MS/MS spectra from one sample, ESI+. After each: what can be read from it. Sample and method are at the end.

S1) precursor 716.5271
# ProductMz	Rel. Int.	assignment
80.899	1
81.022	3
95.040	4
107.044	1
109.059	2
111.076	2
121.061	2
123.079	2
135.080	3
149.098	2
163.118	1
219.187	2
237.200	8
242.828	2
247.230	2
254.802	1
256.804	1
265.235	6
280.245	8
281.251	1
300.789	3
302.796	1
308.276	3
311.242	5
312.251	1
339.276	4
340.278	2
358.755	2
360.747	2
404.737	1
464.699	1
519.264	2
575.503	100	C37H67O4+
576.505	45
577.509	10
578.510	2
Interpretation: [M+H]+ of PE 34:2, C39H74NO8P (rule-based lipid annotation). Only the total of carbons and double bonds is known. RT = 9.3 min

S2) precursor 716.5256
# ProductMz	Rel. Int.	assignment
95.041	10
111.076	3
121.062	3
135.083	7
184.863	8
186.971	3
197.050	5
238.205	4
242.827	3
253.084	4
265.232	9
266.238	5
280.247	5
293.126	3
311.244	6
497.272	5
507.850	3
575.502	100	C37H67O4+
576.503	49
577.511	14
627.501	4
656.582	4
657.549	3
669.407	5
670.395	5
702.404	15
703.414	7
713.413	3
Interpretation: Level 3: PE 34:2 | C39H74NO8P | [M+H]+. RT = 7.4 min

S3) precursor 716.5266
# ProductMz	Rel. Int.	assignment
83.039	3
95.040	3
109.059	2
121.060	2
123.080	2
135.079	4	C9H11O+
137.094	3
149.098	2
165.126	1
184.860	4
219.185	3
220.185	1
220.889	2
237.198	5
242.825	2
244.828	2
247.222	1
256.802	1
265.233	6
266.241	1
280.250	4
302.786	4
308.285	2
311.245	3
358.751	2
418.709	1
419.246	1
446.717	1
462.288	2
519.261	4
520.264	1
575.414	2
575.502	100	C37H67O4+
576.506	45
577.506	11
578.513	2
Interpretation: PE 34:2, C39H74NO8P, [M+H]+; phosphatidylethanolamine by its class-specific fragments. RT = 9.3 min

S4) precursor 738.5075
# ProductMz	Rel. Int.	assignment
104.952	7
120.928	35
123.078	7
145.963	9	C3HNO4P+
163.977	100
237.089	6	C9H18O5P+
277.122	5
382.192	5
413.199	8
441.230	7
459.244	6
575.503	78	C37H67O4+
576.503	28
577.510	8
588.553	5
597.487	64	C39H65O4+
598.496	19	C35H69NO4P+
599.491	10
600.488	5
695.475	39
696.478	18
697.469	8
735.533	5
738.513	47	C41H73NO8P+ (precursor)
Interpretation: Level 3: PE 36:5 | C41H72NO8P | [M+H]+. Sum composition; the individual chains are not resolved. RT = 7.9 min

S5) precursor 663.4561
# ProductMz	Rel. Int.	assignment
147.081	2
383.130	6
384.135	3
439.197	26
440.202	9
495.263	100	C30H40O4P+
496.267	38
497.264	5
551.327	74	C34H48O4P+
552.330	25
553.325	4
607.392	39	C38H56O4P+
608.396	15
609.397	2
663.461	12	C42H64O4P+ (precursor)
Interpretation: Putatively Tris(2,4-di-tert-butylphenyl)phosphate (C42H63O4P, [M+H]+): CC(C)(C)c1ccc(OP(=O)(Oc2ccc(C(C)(C)C)cc2C(C)(C)C)Oc2ccc(C(C)(C)C)cc2C(C)(C)C)c(C(C)(C)C)c1. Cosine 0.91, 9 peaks. RT = 8.5 min

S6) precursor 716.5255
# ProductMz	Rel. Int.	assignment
97.057	6
138.945	4
166.974	4	C3H4O6P+
184.860	5
186.968	7
191.149	4
209.052	8
247.220	4
277.126	4
329.233	4	C18H33O5+
497.274	10
575.503	100	C37H67O4+
576.505	45
577.507	13
655.581	4
657.572	4
669.406	15
670.409	4
671.385	4
713.608	4
Interpretation: PE 34:2, C39H74NO8P, [M+H]+; phosphatidylethanolamine by its class-specific fragments. RT = 7.5 min

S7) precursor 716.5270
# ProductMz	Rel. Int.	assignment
121.064	3
123.079	3
149.097	4
163.117	3
179.078	3
184.856	9
237.199	7
244.933	3
265.233	9
267.099	3
280.248	4
284.794	3
307.098	3
329.143	3
337.095	4
550.488	4
575.432	3
575.501	100	C37H67O4+
576.508	26
577.509	10
587.534	4
669.406	7
670.411	3
699.398	3
702.405	6
703.410	3
713.984	3
714.614	4
Interpretation: Level 3: PE 34:2 | C39H74NO8P | [M+H]+. Sum composition; the individual chains are not resolved. RT = 7.4 min

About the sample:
Instrument: impact HD
Study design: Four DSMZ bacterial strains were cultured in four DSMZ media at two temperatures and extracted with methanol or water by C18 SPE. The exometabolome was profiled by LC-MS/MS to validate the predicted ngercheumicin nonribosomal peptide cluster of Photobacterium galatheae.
Medium: DSMZ medium 830
Extract: methanol
Setting: growth temperature 28 C
Run type: medium control
Study: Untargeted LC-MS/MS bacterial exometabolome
